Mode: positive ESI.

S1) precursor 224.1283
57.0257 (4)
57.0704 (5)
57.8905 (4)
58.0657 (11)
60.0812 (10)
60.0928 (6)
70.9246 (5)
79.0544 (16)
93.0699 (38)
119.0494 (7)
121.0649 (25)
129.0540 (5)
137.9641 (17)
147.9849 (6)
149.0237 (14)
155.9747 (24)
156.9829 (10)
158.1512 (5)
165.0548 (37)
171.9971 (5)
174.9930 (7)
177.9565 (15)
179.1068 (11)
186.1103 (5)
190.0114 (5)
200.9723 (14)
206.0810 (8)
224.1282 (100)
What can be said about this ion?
Ion formula C12H18NO3+; adduct and structure open. RT = 0.8 min.
Annotated peaks: 224.1282: C12H18NO3+ (precursor); 179.1068: C11H15O2+ loss of CH3NO; 165.0548: C9H9O3+ loss of C3H9N; 129.0540: C6H9O3+ loss of C6H9N; 121.0649: C8H9O+; 119.0494: C8H7O+; 93.0699: C7H9+; 79.0544: C6H7+; 60.0812: C3H10N+; 58.0657: C3H8N+; 57.0704: C4H9+

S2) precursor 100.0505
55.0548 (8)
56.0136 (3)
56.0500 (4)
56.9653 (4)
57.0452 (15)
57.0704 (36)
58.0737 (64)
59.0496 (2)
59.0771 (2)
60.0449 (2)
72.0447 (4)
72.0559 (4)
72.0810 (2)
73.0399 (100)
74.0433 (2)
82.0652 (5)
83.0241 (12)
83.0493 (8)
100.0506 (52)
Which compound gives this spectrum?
Ion C3H6N3O+, likely [M+H]+ of C3H5N3O; structure open. RT = 1.2 min.
Annotated peaks: 100.0506: C3H6N3O+ (precursor); 83.0241: C3H3N2O+ loss of NH3; 73.0399: C2H5N2O+ loss of HCN; 57.0452: C2H5N2+ loss of HNCO
Ranked candidates for C3H5N3O [M+H]+: 0.15 cyanomethylurea, N#CCNC(N)=O; 0.10 5-amino-1H-imidazol-4-ol, Nc1[nH]cnc1O; 0.05 4-amino-1,3-dihydroimidazol-2-one, Nc1c[nH]c(=O)[nH]1; 0.04 2-amino-2-cyanoacetamide, N#CC(N)C(N)=O; 0.04 N=C1OC(=N)C1N (in silico); 0.62 none of these

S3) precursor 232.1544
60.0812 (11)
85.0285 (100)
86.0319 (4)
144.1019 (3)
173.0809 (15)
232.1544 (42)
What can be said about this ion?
Lipid CAR 4:0 (C11H21NO4, [M+H]+), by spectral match. Branching and the place of the chain on the backbone are not determined. Compound class: acylcarnitine. RT = 0.6 min.
Annotated peaks: 232.1544: C11H22NO4+ (precursor); 173.0809: C8H13O4+ loss of C3H9N; 144.1019: C7H14NO2+ loss of C4H8O2; 85.0285: C4H5O2+; 60.0812: C3H10N+

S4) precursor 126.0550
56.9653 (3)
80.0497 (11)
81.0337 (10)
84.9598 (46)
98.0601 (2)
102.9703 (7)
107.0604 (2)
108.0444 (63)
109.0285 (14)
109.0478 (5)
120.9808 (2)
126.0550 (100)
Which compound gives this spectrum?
Ion C6H8NO2+, likely [M+H]+ of C6H7NO2; structure open. Likely class: Phenols. RT = 1.1 min.
Annotated peaks: 126.0550: C6H8NO2+ (precursor); 109.0285: C6H5O2+ loss of NH3; 108.0444: C6H6NO+ loss of H2O; 81.0337: C5H5O+ loss of CH3NO; 80.0497: C5H6N+ loss of CH2O2
Ranked candidates for C6H7NO2 [M+H]+: 0.11 4-aminobenzene-1,3-diol, Nc1ccc(O)cc1O; 0.11 4-Aminocatechol, Nc1ccc(O)c(O)c1; 0.07 3-aminobenzene-1,2-diol, Nc1cccc(O)c1O; 0.05 2-aminobenzene-1,3-diol, Nc1c(O)cccc1O; 0.04 aminohydroquinone, Nc1cc(O)ccc1O; 0.62 none of these

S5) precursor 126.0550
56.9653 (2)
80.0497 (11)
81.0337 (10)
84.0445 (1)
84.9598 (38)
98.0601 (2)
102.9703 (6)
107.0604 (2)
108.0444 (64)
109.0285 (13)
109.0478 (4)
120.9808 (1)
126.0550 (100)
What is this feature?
Ion C6H8NO2+, likely [M+H]+ of C6H7NO2; structure open. Likely class: Phenols. RT = 0.6 min.
Annotated peaks: 126.0550: C6H8NO2+ (precursor); 109.0285: C6H5O2+ loss of NH3; 108.0444: C6H6NO+ loss of H2O; 81.0337: C5H5O+ loss of CH3NO; 80.0497: C5H6N+ loss of CH2O2
Ranked candidates for C6H7NO2 [M+H]+: 0.11 4-aminobenzene-1,3-diol, Nc1ccc(O)cc1O; 0.11 4-Aminocatechol, Nc1ccc(O)c(O)c1; 0.07 3-aminobenzene-1,2-diol, Nc1cccc(O)c1O; 0.05 2-aminobenzene-1,3-diol, Nc1c(O)cccc1O; 0.04 aminohydroquinone, Nc1cc(O)ccc1O; 0.62 none of these

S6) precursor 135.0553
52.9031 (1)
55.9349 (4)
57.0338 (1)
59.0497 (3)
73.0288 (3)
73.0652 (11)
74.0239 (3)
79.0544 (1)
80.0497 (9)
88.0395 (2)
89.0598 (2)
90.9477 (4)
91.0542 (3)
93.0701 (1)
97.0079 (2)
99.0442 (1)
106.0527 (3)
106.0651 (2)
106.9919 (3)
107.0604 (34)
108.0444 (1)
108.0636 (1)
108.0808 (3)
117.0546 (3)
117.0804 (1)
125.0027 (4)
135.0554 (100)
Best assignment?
Ion formula C7H7N2O+; adduct and structure open. RT = 0.7 min.
Annotated peaks: 135.0554: C7H7N2O+ (precursor); 108.0444: C6H6NO+ loss of HCN; 107.0604: C6H7N2+ loss of CO; 80.0497: C5H6N+ loss of C2HNO; 79.0544: C6H7+ loss of CN2O

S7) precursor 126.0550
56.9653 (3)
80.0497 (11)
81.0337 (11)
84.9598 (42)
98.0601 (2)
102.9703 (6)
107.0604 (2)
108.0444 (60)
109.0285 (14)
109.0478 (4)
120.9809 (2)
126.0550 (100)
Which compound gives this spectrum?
Ion C6H8NO2+, likely [M+H]+ of C6H7NO2; structure open. Likely class: Phenols. RT = 0.8 min.
Annotated peaks: 126.0550: C6H8NO2+ (precursor); 109.0285: C6H5O2+ loss of NH3; 108.0444: C6H6NO+ loss of H2O; 81.0337: C5H5O+ loss of CH3NO; 80.0497: C5H6N+ loss of CH2O2
Ranked candidates for C6H7NO2 [M+H]+: 0.11 4-aminobenzene-1,3-diol, Nc1ccc(O)cc1O; 0.11 4-Aminocatechol, Nc1ccc(O)c(O)c1; 0.07 3-aminobenzene-1,2-diol, Nc1cccc(O)c1O; 0.05 2-aminobenzene-1,3-diol, Nc1c(O)cccc1O; 0.04 aminohydroquinone, Nc1cc(O)ccc1O; 0.62 none of these

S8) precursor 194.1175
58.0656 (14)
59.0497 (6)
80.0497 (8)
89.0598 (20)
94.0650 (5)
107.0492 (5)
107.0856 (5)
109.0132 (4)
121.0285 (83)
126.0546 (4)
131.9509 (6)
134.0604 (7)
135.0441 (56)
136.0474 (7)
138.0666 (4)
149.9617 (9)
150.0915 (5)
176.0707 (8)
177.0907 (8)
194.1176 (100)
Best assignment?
Tentative composition C11H16NO2+. RT = 0.9 min.
Annotated peaks: 194.1176: C11H16NO2+ (precursor); 177.0907: C11H13O2+ loss of NH3; 150.0915: C9H12NO+ loss of C2H4O; 135.0441: C8H7O2+ loss of C3H9N; 134.0604: C8H8NO+ loss of C3H8O; 126.0546: C6H8NO2+ loss of C5H8; 121.0285: C7H5O2+ loss of C4H11N; 107.0856: C8H11+ loss of C3H5NO2; 107.0492: C7H7O+ loss of C4H9NO; 94.0650: C6H8N+; 80.0497: C5H6N+; 59.0497: C3H7O+; 58.0656: C3H8N+
Ranked candidates for C11H15NO2 [M+H]+: 0.07 3-(dimethylamino)-1-(4-hydroxyphenyl)propan-1-one, CN(C)CCC(=O)c1ccc(O)cc1; 0.05 3,4-Methylenedioxy-N-methylamphetamine (MDMA), CNC(C)Cc1ccc2c(c1)OCO2; 0.88 none of these

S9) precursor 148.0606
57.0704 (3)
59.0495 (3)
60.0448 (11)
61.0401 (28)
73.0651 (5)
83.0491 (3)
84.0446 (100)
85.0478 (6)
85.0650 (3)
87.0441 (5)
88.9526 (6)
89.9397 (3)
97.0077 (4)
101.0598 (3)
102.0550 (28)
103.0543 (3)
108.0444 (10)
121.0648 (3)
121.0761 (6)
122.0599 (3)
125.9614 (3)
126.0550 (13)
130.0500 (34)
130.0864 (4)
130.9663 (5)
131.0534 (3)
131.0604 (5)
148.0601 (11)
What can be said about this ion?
glutamic acid, NC(CCC(=O)O)C(=O)O; C5H9NO4, [M+H]+. No standard was run. Likely class: Carboxylic acids and derivatives. RT = 1.3 min.
Annotated peaks: 148.0601: C5H10NO4+ (precursor); 130.0500: C5H8NO3+ loss of H2O; 102.0550: C4H8NO2+ loss of CH2O2; 87.0441: C4H7O2+ loss of CH3NO2; 84.0446: C4H6NO+ loss of CH2O2 + H2O; 73.0651: C4H9O+ loss of CHNO3; 60.0448: C2H6NO+ loss of C3H4O3
Ranked candidates for C5H9NO4 [M+H]+: 0.92 glutamic acid, NC(CCC(=O)O)C(=O)O; 0.08 none of these

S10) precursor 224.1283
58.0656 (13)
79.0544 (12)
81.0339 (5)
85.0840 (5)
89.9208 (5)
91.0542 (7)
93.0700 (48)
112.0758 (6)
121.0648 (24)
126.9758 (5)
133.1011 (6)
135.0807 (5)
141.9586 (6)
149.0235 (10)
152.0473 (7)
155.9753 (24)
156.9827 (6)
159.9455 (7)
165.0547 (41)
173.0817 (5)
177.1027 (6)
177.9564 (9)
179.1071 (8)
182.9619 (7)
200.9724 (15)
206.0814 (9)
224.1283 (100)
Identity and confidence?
Ion formula C12H18NO3+; adduct and structure open. RT = 0.9 min.
Annotated peaks: 224.1283: C12H18NO3+ (precursor); 179.1071: C11H15O2+ loss of CH3NO; 165.0547: C9H9O3+ loss of C3H9N; 152.0473: C8H8O3+•; 135.0807: C9H11O+ loss of C3H7NO2; 133.1011: C10H13+ loss of C2H5NO3; 121.0648: C8H9O+; 112.0758: C6H10NO+; 93.0700: C7H9+; 91.0542: C7H7+; 81.0339: C5H5O+; 79.0544: C6H7+; 58.0656: C3H8N+

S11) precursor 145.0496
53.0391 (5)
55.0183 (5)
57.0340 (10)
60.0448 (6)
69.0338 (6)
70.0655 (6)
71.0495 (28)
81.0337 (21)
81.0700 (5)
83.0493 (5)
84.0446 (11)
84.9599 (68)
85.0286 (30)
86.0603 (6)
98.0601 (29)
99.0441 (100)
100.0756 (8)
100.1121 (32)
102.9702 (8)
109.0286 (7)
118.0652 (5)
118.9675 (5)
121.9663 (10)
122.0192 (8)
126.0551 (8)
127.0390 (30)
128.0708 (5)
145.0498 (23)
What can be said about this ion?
Ion formula C6H9O4+; adduct and structure open. RT = 1.1 min.
Annotated peaks: 145.0498: C6H9O4+ (precursor); 127.0390: C6H7O3+ loss of H2O; 109.0286: C6H5O2+ loss of 2 H2O; 99.0441: C5H7O2+ loss of CH2O2; 85.0286: C4H5O2+ loss of C2H4O2; 83.0493: C5H7O+ loss of CH2O3; 81.0337: C5H5O+ loss of CH2O2 + H2O; 71.0495: C4H7O+ loss of C2H2O3; 69.0338: C4H5O+ loss of C2H4O3; 57.0340: C3H5O+ loss of C3H4O3; 55.0183: C3H3O+ loss of C3H6O3; 53.0391: C4H5+ loss of C2H4O4

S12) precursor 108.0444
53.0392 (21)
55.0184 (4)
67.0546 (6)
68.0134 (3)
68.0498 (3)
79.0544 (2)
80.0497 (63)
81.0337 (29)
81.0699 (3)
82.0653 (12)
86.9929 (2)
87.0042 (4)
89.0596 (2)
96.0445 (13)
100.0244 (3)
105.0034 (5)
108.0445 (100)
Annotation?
Ion formula C6H6NO+; adduct and structure open. RT = 0.9 min.
Annotated peaks: 108.0445: C6H6NO+ (precursor); 81.0337: C5H5O+ loss of HCN; 80.0497: C5H6N+ loss of CO; 68.0134: C3H2NO+ loss of C3H4; 55.0184: C3H3O+ loss of C3H3N; 53.0392: C4H5+ loss of C2HNO
Ranked candidates: 0.18 3-amino-4-hydroxycyclohexa-2,5-dien-1-one, NC1=CC(=O)C=CC1O as [M+H-H2O]+; 0.05 Pyridine-3-carbaldehyde, O=Cc1cccnc1 as [M+H]+; 0.77 none of these

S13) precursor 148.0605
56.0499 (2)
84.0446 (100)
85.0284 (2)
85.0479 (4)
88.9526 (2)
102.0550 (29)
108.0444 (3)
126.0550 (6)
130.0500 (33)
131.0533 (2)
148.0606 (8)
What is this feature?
[M+H]+ of glutamic acid (C5H9NO4); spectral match. NC(CCC(=O)O)C(=O)O. Compound class: Organic acids and derivatives > Carboxylic acids and derivatives. RT = 0.8 min.
Annotated peaks: 148.0606: C5H10NO4+ (precursor); 130.0500: C5H8NO3+ loss of H2O; 102.0550: C4H8NO2+ loss of CH2O2; 85.0284: C4H5O2+ loss of CH5NO2; 84.0446: C4H6NO+ loss of CH2O2 + H2O; 56.0499: C3H6N+ loss of C2H4O4

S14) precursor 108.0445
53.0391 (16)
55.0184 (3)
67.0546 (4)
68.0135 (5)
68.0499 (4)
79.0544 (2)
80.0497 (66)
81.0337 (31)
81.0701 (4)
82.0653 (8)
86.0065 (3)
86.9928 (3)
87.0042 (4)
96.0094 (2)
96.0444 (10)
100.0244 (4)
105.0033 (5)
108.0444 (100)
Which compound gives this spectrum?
Ion formula C6H6NO+; adduct and structure open. RT = 1.1 min.
Annotated peaks: 108.0444: C6H6NO+ (precursor); 81.0337: C5H5O+ loss of HCN; 80.0497: C5H6N+ loss of CO; 68.0135: C3H2NO+ loss of C3H4; 55.0184: C3H3O+ loss of C3H3N; 53.0391: C4H5+ loss of C2HNO
Ranked candidates: 0.18 3-amino-4-hydroxycyclohexa-2,5-dien-1-one, NC1=CC(=O)C=CC1O as [M+H-H2O]+; 0.05 Pyridine-3-carbaldehyde, O=Cc1cccnc1 as [M+H]+; 0.77 none of these

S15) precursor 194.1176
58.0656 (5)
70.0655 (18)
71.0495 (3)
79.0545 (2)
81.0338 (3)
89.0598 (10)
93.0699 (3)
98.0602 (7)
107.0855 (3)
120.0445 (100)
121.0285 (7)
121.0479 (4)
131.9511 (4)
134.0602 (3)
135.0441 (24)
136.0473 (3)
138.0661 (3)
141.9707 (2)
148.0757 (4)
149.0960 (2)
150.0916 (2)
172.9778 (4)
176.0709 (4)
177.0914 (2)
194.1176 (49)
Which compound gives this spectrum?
Ion formula C11H16NO2+; adduct and structure open. RT = 0.7 min.
Annotated peaks: 194.1176: C11H16NO2+ (precursor); 135.0441: C8H7O2+ loss of C3H9N; 121.0285: C7H5O2+ loss of C4H11N; 120.0445: C7H6NO+ loss of C4H10O; 98.0602: C5H8NO+ loss of C6H8O; 70.0655: C4H8N+; 58.0656: C3H8N+
Ranked candidates for C11H15NO2 [M+H]+: 0.36 Butyl anthranilate, CCCCOC(=O)c1ccccc1N; 0.08 Isobutyl anthranilate, CC(C)COC(=O)c1ccccc1N; 0.56 none of these

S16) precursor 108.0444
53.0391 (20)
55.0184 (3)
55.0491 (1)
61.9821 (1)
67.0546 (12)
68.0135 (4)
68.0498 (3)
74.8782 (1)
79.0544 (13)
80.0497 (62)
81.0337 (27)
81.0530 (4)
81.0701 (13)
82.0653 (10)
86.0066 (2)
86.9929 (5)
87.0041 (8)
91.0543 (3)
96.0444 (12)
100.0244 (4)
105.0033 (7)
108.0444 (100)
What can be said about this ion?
Ion formula C6H6NO+; adduct and structure open. RT = 1.2 min.
Annotated peaks: 108.0444: C6H6NO+ (precursor); 81.0337: C5H5O+ loss of HCN; 80.0497: C5H6N+ loss of CO; 68.0135: C3H2NO+ loss of C3H4; 55.0184: C3H3O+ loss of C3H3N; 53.0391: C4H5+ loss of C2HNO
Ranked candidates: 0.09 3-amino-4-hydroxycyclohexa-2,5-dien-1-one, NC1=CC(=O)C=CC1O as [M+H-H2O]+; 0.05 Pyridine-3-carbaldehyde, O=Cc1cccnc1 as [M+H]+; 0.86 none of these

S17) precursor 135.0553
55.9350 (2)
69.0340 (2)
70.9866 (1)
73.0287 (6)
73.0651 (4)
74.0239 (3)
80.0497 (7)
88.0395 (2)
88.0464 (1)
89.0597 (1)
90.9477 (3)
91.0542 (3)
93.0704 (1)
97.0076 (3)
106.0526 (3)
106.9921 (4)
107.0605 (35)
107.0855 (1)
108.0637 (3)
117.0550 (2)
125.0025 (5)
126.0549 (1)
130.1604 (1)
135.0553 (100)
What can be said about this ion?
Ion formula C7H7N2O+; adduct and structure open. RT = 0.9 min.
Annotated peaks: 135.0553: C7H7N2O+ (precursor); 107.0605: C6H7N2+ loss of CO; 80.0497: C5H6N+ loss of C2HNO; 69.0340: C4H5O+ loss of C3H2N2

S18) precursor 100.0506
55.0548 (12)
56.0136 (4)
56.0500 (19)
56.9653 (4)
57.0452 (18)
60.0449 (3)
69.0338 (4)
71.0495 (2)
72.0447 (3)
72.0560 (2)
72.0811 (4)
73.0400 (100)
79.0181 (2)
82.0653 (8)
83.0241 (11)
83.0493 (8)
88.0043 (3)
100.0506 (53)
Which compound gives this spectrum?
Ion C3H6N3O+, likely [M+H]+ of C3H5N3O; structure open. RT = 0.6 min.
Annotated peaks: 100.0506: C3H6N3O+ (precursor); 83.0241: C3H3N2O+ loss of NH3; 73.0400: C2H5N2O+ loss of HCN; 57.0452: C2H5N2+ loss of HNCO; 56.0136: C2H2NO+ loss of CH4N2
Ranked candidates for C3H5N3O [M+H]+: 0.13 cyanomethylurea, N#CCNC(N)=O; 0.07 5-amino-1H-imidazol-4-ol, Nc1[nH]cnc1O; 0.06 N=C1OC(=N)C1N (in silico); 0.05 4-amino-1,3-dihydroimidazol-2-one, Nc1c[nH]c(=O)[nH]1; 0.05 2,5-dihydro-1H-1,3,5-triazin-6-one, O=C1NC=NCN1; 0.64 none of these

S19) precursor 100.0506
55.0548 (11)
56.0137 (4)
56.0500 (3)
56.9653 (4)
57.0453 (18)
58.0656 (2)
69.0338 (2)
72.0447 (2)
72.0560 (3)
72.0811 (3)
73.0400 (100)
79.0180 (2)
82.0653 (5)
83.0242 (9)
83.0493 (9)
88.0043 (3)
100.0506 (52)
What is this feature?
Ion C3H6N3O+, likely [M+H]+ of C3H5N3O; structure open. RT = 1.0 min.
Annotated peaks: 100.0506: C3H6N3O+ (precursor); 83.0242: C3H3N2O+ loss of NH3; 73.0400: C2H5N2O+ loss of HCN; 57.0453: C2H5N2+ loss of HNCO
Ranked candidates for C3H5N3O [M+H]+: 0.13 cyanomethylurea, N#CCNC(N)=O; 0.07 5-amino-1H-imidazol-4-ol, Nc1[nH]cnc1O; 0.06 N=C1OC(=N)C1N (in silico); 0.05 4-amino-1,3-dihydroimidazol-2-one, Nc1c[nH]c(=O)[nH]1; 0.05 2,5-dihydro-1H-1,3,5-triazin-6-one, O=C1NC=NCN1; 0.64 none of these

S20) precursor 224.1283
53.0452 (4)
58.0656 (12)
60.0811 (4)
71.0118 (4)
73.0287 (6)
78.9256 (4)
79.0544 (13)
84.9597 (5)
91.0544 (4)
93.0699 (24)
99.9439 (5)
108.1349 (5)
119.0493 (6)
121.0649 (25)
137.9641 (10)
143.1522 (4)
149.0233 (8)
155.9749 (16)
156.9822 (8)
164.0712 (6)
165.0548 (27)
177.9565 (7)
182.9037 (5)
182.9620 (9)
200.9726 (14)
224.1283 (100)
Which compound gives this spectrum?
Ion formula C12H18NO3+; adduct and structure open. RT = 1.1 min.
Annotated peaks: 224.1283: C12H18NO3+ (precursor); 165.0548: C9H9O3+ loss of C3H9N; 164.0712: C9H10NO2+ loss of C3H8O; 121.0649: C8H9O+; 119.0493: C8H7O+; 93.0699: C7H9+; 91.0544: C7H7+; 79.0544: C6H7+; 73.0287: C3H5O2+; 71.0118: C3H3O2+; 60.0811: C3H10N+; 58.0656: C3H8N+

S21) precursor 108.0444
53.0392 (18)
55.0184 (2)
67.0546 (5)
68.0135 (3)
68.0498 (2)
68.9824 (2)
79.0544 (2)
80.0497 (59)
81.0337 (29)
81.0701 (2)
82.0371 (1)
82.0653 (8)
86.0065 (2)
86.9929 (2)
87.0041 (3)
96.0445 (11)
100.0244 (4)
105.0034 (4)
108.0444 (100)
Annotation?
Ion formula C6H6NO+; adduct and structure open. RT = 0.7 min.
Annotated peaks: 108.0444: C6H6NO+ (precursor); 81.0337: C5H5O+ loss of HCN; 80.0497: C5H6N+ loss of CO; 68.0135: C3H2NO+ loss of C3H4; 53.0392: C4H5+ loss of C2HNO
Ranked candidates: 0.18 3-amino-4-hydroxycyclohexa-2,5-dien-1-one, NC1=CC(=O)C=CC1O as [M+H-H2O]+; 0.05 Pyridine-3-carbaldehyde, O=Cc1cccnc1 as [M+H]+; 0.77 none of these

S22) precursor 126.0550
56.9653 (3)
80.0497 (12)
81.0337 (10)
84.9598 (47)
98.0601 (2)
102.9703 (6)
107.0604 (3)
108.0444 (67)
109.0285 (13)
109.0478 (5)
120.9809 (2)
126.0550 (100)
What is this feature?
Ion C6H8NO2+, likely [M+H]+ of C6H7NO2; structure open. Likely class: Phenols. RT = 1.3 min.
Annotated peaks: 126.0550: C6H8NO2+ (precursor); 109.0285: C6H5O2+ loss of NH3; 108.0444: C6H6NO+ loss of H2O; 81.0337: C5H5O+ loss of CH3NO; 80.0497: C5H6N+ loss of CH2O2
Ranked candidates for C6H7NO2 [M+H]+: 0.11 4-aminobenzene-1,3-diol, Nc1ccc(O)cc1O; 0.11 4-Aminocatechol, Nc1ccc(O)c(O)c1; 0.07 3-aminobenzene-1,2-diol, Nc1cccc(O)c1O; 0.05 2-aminobenzene-1,3-diol, Nc1c(O)cccc1O; 0.04 aminohydroquinone, Nc1cc(O)ccc1O; 0.62 none of these

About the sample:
Sample origin: Homo sapiens
Mass spectrometer: Q Exactive
Run details: material: human milk
MassIVE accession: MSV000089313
